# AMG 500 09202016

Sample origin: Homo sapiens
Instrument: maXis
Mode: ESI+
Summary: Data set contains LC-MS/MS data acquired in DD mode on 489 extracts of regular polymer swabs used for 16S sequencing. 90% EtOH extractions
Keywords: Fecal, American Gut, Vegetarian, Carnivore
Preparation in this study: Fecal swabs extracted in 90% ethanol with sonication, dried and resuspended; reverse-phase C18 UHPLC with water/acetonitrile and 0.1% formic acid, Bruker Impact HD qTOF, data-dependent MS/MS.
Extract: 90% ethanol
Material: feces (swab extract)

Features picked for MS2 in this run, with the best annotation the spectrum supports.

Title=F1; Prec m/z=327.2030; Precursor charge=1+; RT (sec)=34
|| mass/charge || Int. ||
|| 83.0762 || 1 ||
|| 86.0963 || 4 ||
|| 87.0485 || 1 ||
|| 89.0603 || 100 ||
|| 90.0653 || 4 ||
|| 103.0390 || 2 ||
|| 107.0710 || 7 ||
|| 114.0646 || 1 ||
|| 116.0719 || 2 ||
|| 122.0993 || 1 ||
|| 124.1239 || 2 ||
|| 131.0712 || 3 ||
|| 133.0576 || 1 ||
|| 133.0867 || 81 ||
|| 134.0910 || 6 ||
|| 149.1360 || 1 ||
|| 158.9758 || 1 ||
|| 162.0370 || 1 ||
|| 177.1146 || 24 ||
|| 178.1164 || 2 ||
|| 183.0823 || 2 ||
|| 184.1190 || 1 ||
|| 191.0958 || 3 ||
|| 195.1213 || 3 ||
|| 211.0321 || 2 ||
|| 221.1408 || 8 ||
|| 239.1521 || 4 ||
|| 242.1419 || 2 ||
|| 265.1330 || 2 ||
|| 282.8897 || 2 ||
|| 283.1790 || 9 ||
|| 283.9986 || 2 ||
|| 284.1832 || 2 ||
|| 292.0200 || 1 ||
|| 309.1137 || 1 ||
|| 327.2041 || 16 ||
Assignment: Ion formula C14H31O8+; adduct and structure open. Likely class: Organooxygen compounds.
Assigned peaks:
- 327.2041 = C14H31O8+ precursor
- 283.1790 = C12H27O7+
- 239.1521 = C10H23O6+
- 221.1408 = C10H21O5+
- 177.1146 = C8H17O4+
- 133.0867 = C6H13O3+
- 107.0710 = C4H11O3+
- 89.0603 = C4H9O2+

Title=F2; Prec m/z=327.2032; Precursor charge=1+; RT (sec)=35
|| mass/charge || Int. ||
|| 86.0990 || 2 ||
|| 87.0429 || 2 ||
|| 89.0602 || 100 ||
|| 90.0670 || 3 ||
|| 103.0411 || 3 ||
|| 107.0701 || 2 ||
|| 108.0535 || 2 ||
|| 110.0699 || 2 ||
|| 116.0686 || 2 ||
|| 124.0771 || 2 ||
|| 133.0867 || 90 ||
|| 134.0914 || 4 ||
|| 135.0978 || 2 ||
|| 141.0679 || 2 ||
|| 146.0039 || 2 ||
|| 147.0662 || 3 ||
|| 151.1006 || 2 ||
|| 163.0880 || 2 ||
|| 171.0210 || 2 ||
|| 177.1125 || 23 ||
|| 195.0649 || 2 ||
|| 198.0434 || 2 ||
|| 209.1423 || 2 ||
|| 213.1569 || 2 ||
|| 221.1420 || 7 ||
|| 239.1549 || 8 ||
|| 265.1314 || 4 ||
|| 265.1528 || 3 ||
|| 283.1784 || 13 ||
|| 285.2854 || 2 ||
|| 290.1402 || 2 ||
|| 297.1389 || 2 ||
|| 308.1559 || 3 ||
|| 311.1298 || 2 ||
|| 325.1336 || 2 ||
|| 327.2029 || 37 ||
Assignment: Ion formula C14H31O8+; adduct and structure open. Likely class: Organooxygen compounds.
Assigned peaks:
- 327.2029 = C14H31O8+ precursor
- 283.1784 = C12H27O7+
- 177.1125 = C8H17O4+
- 133.0867 = C6H13O3+
- 89.0602 = C4H9O2+

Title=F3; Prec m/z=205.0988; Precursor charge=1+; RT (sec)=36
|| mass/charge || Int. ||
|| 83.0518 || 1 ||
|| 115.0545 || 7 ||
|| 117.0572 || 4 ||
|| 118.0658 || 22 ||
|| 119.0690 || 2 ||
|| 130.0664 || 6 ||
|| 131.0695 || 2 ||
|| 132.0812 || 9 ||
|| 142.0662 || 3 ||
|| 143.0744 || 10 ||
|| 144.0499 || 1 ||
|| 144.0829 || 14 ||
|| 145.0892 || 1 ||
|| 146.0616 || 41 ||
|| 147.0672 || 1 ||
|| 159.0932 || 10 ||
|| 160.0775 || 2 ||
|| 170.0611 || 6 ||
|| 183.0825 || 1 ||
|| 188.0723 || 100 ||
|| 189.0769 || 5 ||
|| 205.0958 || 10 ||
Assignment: C11H12N2O2, seen as [M+H]+. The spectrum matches Tryptophan, c1cccc2[nH]cc(CC(N)C(=O)O)c12 (MSI level 2). Ambiguous: O=C(O)CNCc1c[nH]c2ccccc12 fits too. Compound class: Organoheterocyclic compounds > Indoles and derivatives.
Assigned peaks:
- 188.0723 = C11H10NO2+
- 170.0611 = C11H8NO+
- 160.0775 = C10H10NO+
- 159.0932 = C10H11N2+
- 146.0616 = C9H8NO+
- 144.0829 = C10H10N+
- 142.0662 = C10H8N+
- 132.0812 = C9H10N+
- 130.0664 = C9H8N+
- 118.0658 = C8H8N+
- 115.0545 = C9H7+

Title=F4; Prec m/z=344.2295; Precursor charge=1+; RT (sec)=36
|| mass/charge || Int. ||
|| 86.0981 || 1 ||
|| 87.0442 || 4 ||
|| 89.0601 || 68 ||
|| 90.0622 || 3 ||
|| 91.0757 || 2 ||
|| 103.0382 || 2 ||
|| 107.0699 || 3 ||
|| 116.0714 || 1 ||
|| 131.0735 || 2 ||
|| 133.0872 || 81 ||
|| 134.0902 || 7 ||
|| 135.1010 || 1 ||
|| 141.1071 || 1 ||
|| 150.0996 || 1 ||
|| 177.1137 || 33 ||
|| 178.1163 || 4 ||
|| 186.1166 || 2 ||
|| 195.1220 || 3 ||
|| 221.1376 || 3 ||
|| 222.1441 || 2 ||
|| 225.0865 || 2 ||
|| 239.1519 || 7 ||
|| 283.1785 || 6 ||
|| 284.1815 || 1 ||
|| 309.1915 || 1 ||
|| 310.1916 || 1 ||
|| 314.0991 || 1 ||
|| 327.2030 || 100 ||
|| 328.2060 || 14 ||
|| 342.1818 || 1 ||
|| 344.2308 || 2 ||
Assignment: heptaethylene glycol, OCCOCCOCCOCCOCCOCCOCCO or a close isomer (C14H30O8, [M+NH4]+). Likely class: Organooxygen compounds.
Assigned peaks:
- 344.2308 = C14H34NO8+ precursor
- 327.2030 = C14H31O8+
- 283.1785 = C12H27O7+
- 239.1519 = C10H23O6+
- 177.1137 = C8H17O4+
- 133.0872 = C6H13O3+
- 89.0601 = C4H9O2+
- 87.0442 = C4H7O2+
Structure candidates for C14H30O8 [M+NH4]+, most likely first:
- heptaethylene glycol, OCCOCCOCCOCCOCCOCCOCCO, p=0.47
- none of these, p=0.53

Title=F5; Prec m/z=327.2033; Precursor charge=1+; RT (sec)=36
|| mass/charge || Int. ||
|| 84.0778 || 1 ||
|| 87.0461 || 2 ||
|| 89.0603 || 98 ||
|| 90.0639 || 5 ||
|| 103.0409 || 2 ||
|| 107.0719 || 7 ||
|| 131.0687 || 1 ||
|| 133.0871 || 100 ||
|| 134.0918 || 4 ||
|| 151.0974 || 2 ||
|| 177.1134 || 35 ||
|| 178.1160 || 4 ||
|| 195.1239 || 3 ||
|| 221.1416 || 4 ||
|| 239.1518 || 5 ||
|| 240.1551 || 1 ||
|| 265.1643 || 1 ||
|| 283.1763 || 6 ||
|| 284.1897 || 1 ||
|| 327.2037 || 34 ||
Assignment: Ion formula C14H31O8+; adduct and structure open. Likely class: Organooxygen compounds.
Assigned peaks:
- 327.2037 = C14H31O8+ precursor
- 283.1763 = C12H27O7+
- 239.1518 = C10H23O6+
- 177.1134 = C8H17O4+
- 133.0871 = C6H13O3+
- 107.0719 = C4H11O3+
- 89.0603 = C4H9O2+

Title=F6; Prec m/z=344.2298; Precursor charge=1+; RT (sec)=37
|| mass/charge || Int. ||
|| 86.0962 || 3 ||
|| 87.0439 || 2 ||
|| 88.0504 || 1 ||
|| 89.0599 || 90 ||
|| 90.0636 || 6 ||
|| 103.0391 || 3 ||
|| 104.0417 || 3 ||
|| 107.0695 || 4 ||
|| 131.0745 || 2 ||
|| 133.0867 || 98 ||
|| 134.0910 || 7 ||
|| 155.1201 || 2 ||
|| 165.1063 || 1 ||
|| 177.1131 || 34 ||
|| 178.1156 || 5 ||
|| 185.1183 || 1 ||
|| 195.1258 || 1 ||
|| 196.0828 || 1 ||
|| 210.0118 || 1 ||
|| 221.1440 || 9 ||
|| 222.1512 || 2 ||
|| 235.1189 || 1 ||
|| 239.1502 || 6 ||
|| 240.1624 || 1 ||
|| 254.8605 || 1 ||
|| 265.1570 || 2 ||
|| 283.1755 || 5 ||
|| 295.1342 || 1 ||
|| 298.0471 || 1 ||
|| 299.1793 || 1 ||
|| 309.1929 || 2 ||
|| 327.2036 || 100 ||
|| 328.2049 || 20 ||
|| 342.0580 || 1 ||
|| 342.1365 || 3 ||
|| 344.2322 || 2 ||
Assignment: heptaethylene glycol, OCCOCCOCCOCCOCCOCCOCCO or a close isomer (C14H30O8, [M+NH4]+). Likely class: Organooxygen compounds.
Assigned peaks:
- 344.2322 = C14H34NO8+ precursor
- 327.2036 = C14H31O8+
- 283.1755 = C12H27O7+
- 239.1502 = C10H23O6+
- 177.1131 = C8H17O4+
- 133.0867 = C6H13O3+
- 89.0599 = C4H9O2+
Structure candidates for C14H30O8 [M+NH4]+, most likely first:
- heptaethylene glycol, OCCOCCOCCOCCOCCOCCOCCO, p=0.47
- none of these, p=0.53

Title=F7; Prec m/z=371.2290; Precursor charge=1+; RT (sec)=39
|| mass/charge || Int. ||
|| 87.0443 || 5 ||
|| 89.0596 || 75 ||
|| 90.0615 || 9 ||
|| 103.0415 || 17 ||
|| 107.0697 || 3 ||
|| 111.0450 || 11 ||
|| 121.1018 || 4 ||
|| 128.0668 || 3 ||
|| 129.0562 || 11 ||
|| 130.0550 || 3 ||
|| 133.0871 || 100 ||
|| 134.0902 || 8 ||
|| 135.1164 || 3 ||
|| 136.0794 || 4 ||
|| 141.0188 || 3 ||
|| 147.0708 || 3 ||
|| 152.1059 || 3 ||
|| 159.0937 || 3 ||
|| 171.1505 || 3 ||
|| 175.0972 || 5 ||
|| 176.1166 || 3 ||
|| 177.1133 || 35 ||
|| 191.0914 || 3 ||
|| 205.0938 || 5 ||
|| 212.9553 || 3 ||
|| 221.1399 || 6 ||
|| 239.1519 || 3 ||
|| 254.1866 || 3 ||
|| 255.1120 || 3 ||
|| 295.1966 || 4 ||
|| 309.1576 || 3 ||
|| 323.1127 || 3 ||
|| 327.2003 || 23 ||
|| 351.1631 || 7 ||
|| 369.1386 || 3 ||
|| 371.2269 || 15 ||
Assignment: Ion formula C16H35O9+; adduct and structure open. Likely class: Organooxygen compounds.
Assigned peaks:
- 371.2269 = C16H35O9+ precursor
- 327.2003 = C14H31O8+
- 221.1399 = C10H21O5+
- 177.1133 = C8H17O4+
- 175.0972 = C8H15O4+
- 133.0871 = C6H13O3+
- 129.0562 = C6H9O3+
- 111.0450 = C6H7O2+
- 89.0596 = C4H9O2+
- 87.0443 = C4H7O2+

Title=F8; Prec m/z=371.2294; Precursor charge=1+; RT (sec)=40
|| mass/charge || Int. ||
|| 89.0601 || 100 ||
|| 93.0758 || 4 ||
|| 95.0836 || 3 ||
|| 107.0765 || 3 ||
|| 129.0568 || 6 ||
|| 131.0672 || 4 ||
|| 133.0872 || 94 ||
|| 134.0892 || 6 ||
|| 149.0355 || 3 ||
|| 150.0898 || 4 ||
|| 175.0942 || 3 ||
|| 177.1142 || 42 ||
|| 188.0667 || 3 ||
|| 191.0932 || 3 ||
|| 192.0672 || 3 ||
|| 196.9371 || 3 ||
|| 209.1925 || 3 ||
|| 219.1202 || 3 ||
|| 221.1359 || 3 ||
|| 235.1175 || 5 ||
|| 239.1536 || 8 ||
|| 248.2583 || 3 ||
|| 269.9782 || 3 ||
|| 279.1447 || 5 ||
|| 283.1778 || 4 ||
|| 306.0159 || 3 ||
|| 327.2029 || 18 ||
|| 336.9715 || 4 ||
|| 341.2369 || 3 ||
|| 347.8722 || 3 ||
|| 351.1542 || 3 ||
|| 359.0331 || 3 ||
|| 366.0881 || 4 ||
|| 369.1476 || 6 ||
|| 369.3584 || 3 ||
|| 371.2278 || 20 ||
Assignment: Ion formula C16H35O9+; adduct and structure open. Likely class: Organooxygen compounds.
Assigned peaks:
- 371.2278 = C16H35O9+ precursor
- 327.2029 = C14H31O8+
- 177.1142 = C8H17O4+
- 133.0872 = C6H13O3+
- 129.0568 = C6H9O3+
- 89.0601 = C4H9O2+
